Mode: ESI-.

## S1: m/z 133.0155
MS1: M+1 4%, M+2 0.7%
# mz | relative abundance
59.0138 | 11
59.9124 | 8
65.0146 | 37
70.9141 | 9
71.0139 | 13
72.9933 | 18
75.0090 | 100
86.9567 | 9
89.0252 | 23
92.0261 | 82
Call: Ion formula C4H5O5-; adduct and structure open. Estimated probability 0.90. Eluted at 11.2 min. Collision energy 53.
Peak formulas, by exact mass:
59.0138 C2H3O2-
71.0139 C3H3O2-
72.9933 C2HO3-
75.0090 C2H3O3-
89.0252 C3H5O3-

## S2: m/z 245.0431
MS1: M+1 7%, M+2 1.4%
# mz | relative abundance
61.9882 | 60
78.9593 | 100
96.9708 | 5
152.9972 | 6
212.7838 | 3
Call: Ion formula C6H14O8P-; adduct and structure open. Estimated probability 1.00. Eluted at 11.3 min. Collision energy 53.
Peak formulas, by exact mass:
78.9593 O3P-

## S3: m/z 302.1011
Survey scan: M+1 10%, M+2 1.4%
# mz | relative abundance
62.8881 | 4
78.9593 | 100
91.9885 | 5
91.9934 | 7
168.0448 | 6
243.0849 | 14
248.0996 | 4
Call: C9H21NO8P-; most likely C7H18NO6P as [M+CH3COO]-. No structure assigned. Another ion of the same compound would help confirm this. Estimated probability 0.90. Eluted at 13.4 min. Collision energy 53.
Peak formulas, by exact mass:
78.9593 O3P-

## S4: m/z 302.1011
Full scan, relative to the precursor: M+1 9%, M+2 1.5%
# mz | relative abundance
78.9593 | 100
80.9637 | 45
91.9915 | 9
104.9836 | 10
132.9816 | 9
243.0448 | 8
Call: C9H21NO8P-; most likely C7H18NO6P as [M+CH3COO]-. No structure assigned. Another ion of the same compound would help confirm this. Estimated probability 0.91. Eluted at 13.5 min. Collision energy 53.
Peak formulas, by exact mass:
78.9593 O3P-
104.9836 C2HO5-

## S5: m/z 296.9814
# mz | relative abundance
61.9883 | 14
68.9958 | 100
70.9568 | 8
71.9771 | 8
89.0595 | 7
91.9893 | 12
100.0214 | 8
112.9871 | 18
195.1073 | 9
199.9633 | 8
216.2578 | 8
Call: Ion formula C5H4F6NaO6-; adduct and structure open. Another ion of the same compound would help confirm this. Estimated probability 0.93. Eluted at 27.8 min. Collision energy 53.

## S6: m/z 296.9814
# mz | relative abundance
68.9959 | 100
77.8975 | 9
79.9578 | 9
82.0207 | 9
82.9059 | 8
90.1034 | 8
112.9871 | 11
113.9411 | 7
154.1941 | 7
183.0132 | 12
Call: Ion formula C5H4F6NaO6-; adduct and structure open. Another ion of the same compound would help confirm this. Estimated probability 0.96. Eluted at 28.7 min. Collision energy 53.

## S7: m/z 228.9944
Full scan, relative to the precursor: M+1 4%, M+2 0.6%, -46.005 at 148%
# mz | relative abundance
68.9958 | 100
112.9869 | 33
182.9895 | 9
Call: Ion formula C4H3F6O4-; adduct and structure open. Likely class: Organooxygen compounds. Estimated probability 0.99. Eluted at 29.6 min. Collision energy 53.
Peak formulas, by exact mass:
68.9958 CF3-
182.9895 C3HF6O2-

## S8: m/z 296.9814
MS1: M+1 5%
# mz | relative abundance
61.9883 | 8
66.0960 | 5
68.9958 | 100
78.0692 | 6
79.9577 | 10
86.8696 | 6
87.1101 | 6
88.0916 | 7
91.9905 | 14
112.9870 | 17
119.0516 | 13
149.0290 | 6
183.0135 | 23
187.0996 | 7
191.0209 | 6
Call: Ion formula C5H4F6NaO6-; adduct and structure open. Another ion of the same compound would help confirm this. Estimated probability 0.97. Eluted at 30.0 min. Collision energy 53.

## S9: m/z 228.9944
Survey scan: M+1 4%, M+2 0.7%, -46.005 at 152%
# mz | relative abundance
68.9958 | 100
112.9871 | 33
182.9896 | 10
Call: Ion formula C4H3F6O4-; adduct and structure open. Estimated probability 0.99. Eluted at 30.4 min. Collision energy 53.
Peak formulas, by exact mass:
68.9958 CF3-
182.9896 C3HF6O2-

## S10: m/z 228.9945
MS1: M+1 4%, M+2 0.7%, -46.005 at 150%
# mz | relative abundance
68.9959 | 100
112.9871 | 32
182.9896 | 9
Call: Ion formula C4H3F6O4-; adduct and structure open. Likely class: Organooxygen compounds. Estimated probability 0.99. Eluted at 30.8 min. Collision energy 53.
Peak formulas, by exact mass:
68.9959 CF3-
182.9896 C3HF6O2-

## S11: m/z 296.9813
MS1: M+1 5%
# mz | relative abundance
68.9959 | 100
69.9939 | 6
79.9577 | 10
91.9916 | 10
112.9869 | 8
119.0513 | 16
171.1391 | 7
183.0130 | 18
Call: Ion formula C5H4F6NaO6-; adduct and structure open. Another ion of the same compound would help confirm this. Estimated probability 0.92. Eluted at 31.2 min. Collision energy 53.

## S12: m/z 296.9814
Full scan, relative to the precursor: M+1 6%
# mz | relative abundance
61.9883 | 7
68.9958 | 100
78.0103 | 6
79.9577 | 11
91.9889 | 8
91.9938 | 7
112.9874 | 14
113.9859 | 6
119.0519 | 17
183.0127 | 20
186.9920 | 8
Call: Ion formula C5H4F6NaO6-; adduct and structure open. Another ion of the same compound would help confirm this. Estimated probability 0.94. Eluted at 32.1 min. Collision energy 53.

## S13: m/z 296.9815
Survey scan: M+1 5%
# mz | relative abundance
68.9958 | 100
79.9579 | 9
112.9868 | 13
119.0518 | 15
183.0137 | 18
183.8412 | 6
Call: Ion formula C5H4F6NaO6-; adduct and structure open. Another ion of the same compound would help confirm this. Estimated probability 0.97. Eluted at 32.5 min. Collision energy 53.

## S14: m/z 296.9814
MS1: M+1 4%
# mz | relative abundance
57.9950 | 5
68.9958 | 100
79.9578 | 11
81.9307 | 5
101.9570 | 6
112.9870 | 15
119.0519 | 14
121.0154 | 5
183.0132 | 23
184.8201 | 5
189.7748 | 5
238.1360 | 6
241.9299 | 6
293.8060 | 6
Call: Ion formula C5H4F6NaO6-; adduct and structure open. Another ion of the same compound would help confirm this. Estimated probability 0.95. Eluted at 32.9 min. Collision energy 53.

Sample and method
Mass spectrometer: Thermo Q Exactive Orbitrap
Run type: pooled QC
Sample: chromatography: HILIC; Merck SeQuant ZIC-HILIC (150 x 2.1 mm, 5 µm); material: Duodenum
Dataset: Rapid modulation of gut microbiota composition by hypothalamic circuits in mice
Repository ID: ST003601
